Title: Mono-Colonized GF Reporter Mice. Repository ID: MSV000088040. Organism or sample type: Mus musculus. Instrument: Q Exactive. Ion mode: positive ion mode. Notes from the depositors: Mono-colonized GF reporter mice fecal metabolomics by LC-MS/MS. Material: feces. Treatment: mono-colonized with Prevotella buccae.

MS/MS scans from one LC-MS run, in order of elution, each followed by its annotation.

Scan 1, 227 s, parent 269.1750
strong (>30%): 113.0599 121.1014 [C9H13+ loss of C6H12O4] 123.0807 123.1171 [C9H15+ loss of C6H10O4] 125.0964 [C8H13O+ loss of C7H12O3] 137.0965 [C9H13O+ loss of C6H12O3]
medium (5-30%): 81.0701 [C6H9+ loss of C9H16O4] 83.0856 [C6H11+ loss of C9H14O4] 95.0856 [C7H11+ loss of C8H14O4] 97.0649 [C6H9O+ loss of C9H16O3] 99.0442 101.0598 107.0855 [C8H11+ loss of C7H14O4] 109.0648 [C7H9O+ loss of C8H16O3] 109.1014 [C8H13+ loss of C7H12O4] 111.0441 111.0807 [C7H11O+ loss of C8H14O3] 115.0758 147.1171 [C11H15+ loss of C4H10O4] 149.0963 [C10H13O+ loss of C5H12O3] 153.0911 [C9H13O2+ loss of C6H12O2] 165.1276 [C11H17O+ loss of C4H8O3] 187.1488 [C14H19+ loss of CH6O4] 191.1437 [C13H19O+ loss of C2H6O3] 193.1229 [C12H17O2+ loss of C3H8O2] 223.1693 [C14H23O2+ loss of CH2O2] 233.1535 [C15H21O2+ loss of 2 H2O] 251.1646 [C15H23O3+ loss of H2O]
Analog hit: Dihydroartemisinin | CC1CCC2C(C)C(O)OC3OC4(C)CCC1C32OO4 | [M+H-H2O]+ | delta +2.0157 | +H2. Ion formula C15H25O4+. Treat the relationship as a lead only.

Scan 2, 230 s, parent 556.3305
strong (>30%): 95.0856 [C7H11+] 126.0222 [C2H8NO3S+] 159.1169 [C12H15+] 161.1326 [C12H17+] 253.1951 [C19H25+] 269.1903 [C19H25O+] 377.2841 [C27H37O+ loss of C2H13NO6S] 395.2948 [C27H39O2+ loss of C2H11NO5S]
medium (5-30%): 81.0701 [C6H9+] 97.1013 [C7H13+] 105.0701 [C8H9+] 109.1013 [C8H13+] 121.1015 [C9H13+] 145.1015 [C11H13+] 147.1172 [C11H15+] 173.1327 [C13H17+] 175.1486 [C13H19+] 185.1332 [C14H17+] 197.1329 [C15H17+] 199.1490 [C15H19+] 211.1488 [C16H19+] 213.1642 [C16H21+] 251.1799 [C19H23+] 267.2114 [C20H27+] 349.2889 [C26H37+] 367.3003 [C26H39O+ loss of C3H11NO6S] 502.2996 [C29H44NO4S+ loss of 3 H2O] 520.3116 [C29H46NO5S+ loss of 2 H2O]
C29H50NO7S+; most likely C29H49NO7S as [M+H]+. No structure assigned.

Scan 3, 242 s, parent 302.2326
strong (>30%): 57.0340 [C3H5O+] 71.0495 [C4H7O+] 85.0285 [C4H5O2+] 97.0649 [C6H9O+] 99.0441 [C5H7O2+] 101.0598 [C5H9O2+] 107.0857 [C8H11+ loss of C8H21NO4] 109.1014 [C8H13+ loss of C8H19NO4] 111.0806 [C7H11O+ loss of C9H21NO3] 113.0599 [C6H9O2+ loss of C10H23NO2] 121.1014 [C9H13+ loss of C7H19NO4] 123.0807 125.0964 [C8H13O+ loss of C8H19NO3]
medium (5-30%): 55.0548 [C4H7+] 59.0497 [C3H7O+] 69.0702 [C5H9+] 73.0651 [C4H9O+] 83.0493 [C5H7O+] 85.0649 [C5H9O+] 93.0700 [C7H9+] 95.0856 [C7H11+] 99.0807 [C6H11O+] 109.0650 [C7H9O+ loss of C9H23NO3] 115.0758 [C6H11O2+ loss of C10H21NO2] 127.0756 [C7H11O2+ loss of C9H21NO2] 137.0966 [C9H13O+ loss of C7H19NO3] 157.0862 [C8H13O3+ loss of C8H19NO] 167.1068
Best ion formula, uncertain: C16H32NO4+.

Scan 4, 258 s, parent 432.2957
strong (>30%): 74.0966 95.0855 [C7H11+] 97.0649 [C6H9O+] 99.0441 [C5H7O2+] 109.1014 [C8H13+] 111.0805 [C7H11O+] 113.0599 [C6H9O2+] 123.0806
medium (5-30%): 55.0548 [C4H7+] 69.0702 [C5H9+] 81.0702 [C6H9+] 95.0495 [C6H7O+] 99.0807 [C6H11O+] 101.0601 [C5H9O2+] 107.0859 [C8H11+] 109.0652 [C7H9O+] 115.0758 [C6H11O2+] 119.0861 [C9H11+] 121.1016 [C9H13+] 123.1173 [C9H15+] 125.0966 [C8H13O+] 127.0758 [C7H11O2+] 137.0967 [C9H13O+] 139.0760 [C8H11O2+] 139.1126 [C9H15O+] 141.0916 [C8H13O2+] 157.0864 [C8H13O3+] 169.0866 [C9H13O3+]
Composition C22H42NO7+; not identified further.

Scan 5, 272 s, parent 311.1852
strong (>30%): 95.0856 [C7H11+] 109.1013 [C8H13+] 123.0807 209.1176 [C12H17O3+ loss of C5H10O2] 237.1123 [C13H17O4+ loss of C4H10O]
medium (5-30%): 57.0704 [C4H9+] 69.0703 [C5H9+] 81.0701 [C6H9+] 83.0859 [C6H11+] 85.0286 [C4H5O2+] 93.0701 [C7H9+] 97.0650 [C6H9O+] 99.0442 [C5H7O2+] 107.0857 [C8H11+] 109.0651 [C7H9O+] 111.0808 [C7H11O+] 113.0599 [C6H9O2+ loss of C11H18O3] 121.1016 [C9H13+ loss of C8H14O5] 123.0419 123.1172 [C9H15+ loss of C8H12O5] 125.0598 [C7H9O2+ loss of C10H18O3] 137.0965 [C9H13O+ loss of C8H14O4] 139.1120 [C9H15O+ loss of C8H12O4] 149.1327 [C11H17+ loss of C6H10O5] 238.1150 255.1230 [C13H19O5+ loss of C4H8] 293.1738 311.1836 [C17H27O5+ (precursor)]
Best ion formula, uncertain: C17H27O5+.

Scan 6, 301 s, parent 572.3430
strong (>30%): 123.0444 [C7H7O2+] 361.2740 [C23H37O3+] 379.2848 [C23H39O4+ loss of C6H11NO6]
medium (5-30%): 55.8941 81.0701 [C6H9+] 84.8899 91.8887 91.8912 95.0857 [C7H11+] 109.1012 [C8H13+] 123.0805 124.0479 134.9862 137.0966 [C9H13O+] 147.0443 [C9H7O2+] 211.0597 [C10H11O5+] 334.2834 362.2771 519.4084
C29H50NO10+; most likely C29H46O10 as [M+NH4]+. No structure assigned.

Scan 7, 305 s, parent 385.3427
strong (>30%): 84.0810 [C5H10N+]
medium (5-30%): 85.0286 [C4H5O2+] 85.0843 95.0857 [C7H11+] 97.0649 [C6H9O+] 99.0443 [C5H7O2+] 101.0598 [C5H9O2+] 109.1015 [C8H13+] 111.0806 [C7H11O+] 113.0601 [C6H9O2+] 121.1018 [C9H13+] 123.0808 129.1029 [C6H13N2O+] 130.0867 [C6H12NO2+] 135.1170 [C10H15+] 139.0756 [C8H11O2+] 385.3432 [C22H45N2O3+ (precursor)]
weak (<5%): 67.0547 69.0703 [C5H9+] 74.0966 93.0699 [C7H9+] 105.0201 123.1172 [C9H15+] 137.0965 147.1129 [C6H15N2O2+] 151.1483 [C11H19+] 333.2434 354.7812
C22H45N2O3+; most likely C22H44N2O3 as [M+H]+. No structure assigned. Likely class: Carboxylic acids and derivatives.

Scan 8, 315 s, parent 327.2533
strong (>30%): 69.0702 [C5H9+] 83.0858 [C6H11+] 97.1013 [C7H13+] 109.1014 [C8H13+] 137.0965 [C9H13O+ loss of C10H22O3] 155.1069 [C9H15O2+ loss of C10H20O2]
medium (5-30%): 55.0548 [C4H7+] 57.0704 [C4H9+] 71.0859 [C5H11+] 81.0702 [C6H9+] 85.0650 [C5H9O+] 89.0599 95.0858 [C7H11+] 97.0650 [C6H9O+] 107.0855 [C8H11+] 111.0808 [C7H11O+] 111.1170 [C8H15+] 121.1014 [C9H13+] 123.0805 123.1171 [C9H15+] 137.1328 [C10H17+ loss of C9H18O4] 151.1482 161.1325 [C12H17+ loss of C7H18O4] 179.1434 [C12H19O+ loss of C7H16O3] 193.1591 [C13H21O+ loss of C6H14O3] 245.2268 263.2366 291.2322 [C19H31O2+ loss of 2 H2O]
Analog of FA 18:2;O; mass difference +30.0106, +CH2O. Formula C19H34O4, [M+H]+. The scaffold is a hypothesis.

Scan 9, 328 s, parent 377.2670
strong (>30%): 377.2667 [C21H38NaO4+ (precursor)]
medium (5-30%): 90.9768 106.9508 109.1014 [C8H13+] 123.0809 289.2503 [C18H34NaO+ loss of C3H4O3] 315.2661 [C20H36NaO+ loss of CH2O3] 321.2406 [C18H34NaO3+ loss of C3H4O] 359.2566 [C21H36NaO3+ loss of H2O]
weak (<5%): 80.9481 85.9849 95.0858 [C7H11+] 99.0805 [C6H11O+] 123.1172 [C9H15+] 124.9458 128.9540 174.9377 220.9959 290.2535 337.2059 360.2597
C21H38NaO4+; most likely C21H38O4 as [M+Na]+. No structure assigned.

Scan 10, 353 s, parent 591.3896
strong (>30%): 151.0756 [C9H11O2+]
medium (5-30%): 64.9780 123.0807 152.0792 164.9304 175.0760 [C11H11O2+] 191.1075 [C12H15O2+] 217.0863 [C13H13O3+] 247.0971 [C14H15O4+] 291.0866 [C15H15O6+] 293.1021 [C15H17O6+] 460.5389 466.2683 477.2405 477.7798
weak (<5%): 56.9274 58.9277 58.9665 181.8468 199.9523
Composition C34H55O8+; not identified further.

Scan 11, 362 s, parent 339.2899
strong (>30%): 69.0702 [C5H9+] 95.0856 [C7H11+] 109.1014 [C8H13+] 121.1014 [C9H13+] 123.1171 [C9H15+] 137.0965 [C9H13O+] 149.1328 [C11H17+ loss of C10H22O3] 151.1484 [C11H19+ loss of C10H20O3] 321.2789 [C21H37O2+ loss of H2O]
medium (5-30%): 55.0547 [C4H7+] 81.0701 [C6H9+] 83.0857 [C6H11+] 90.9767 97.1013 [C7H13+] 107.0857 [C8H11+] 110.1047 111.0807 [C7H11O+] 111.1171 [C8H15+] 127.1122 [C8H15O+] 135.1171 [C10H15+] 137.1328 [C10H17+] 139.1121 [C9H15O+] 151.1118 [C10H15O+ loss of C11H24O2] 161.1324 [C12H17+ loss of C9H22O3] 163.1482 [C12H19+ loss of C9H20O3] 179.1432 [C12H19O+ loss of C9H20O2] 191.1799 [C14H23+ loss of C7H16O3] 303.2683 [C21H35O+ loss of 2 H2O]
Composition C21H39O3+; not identified further.
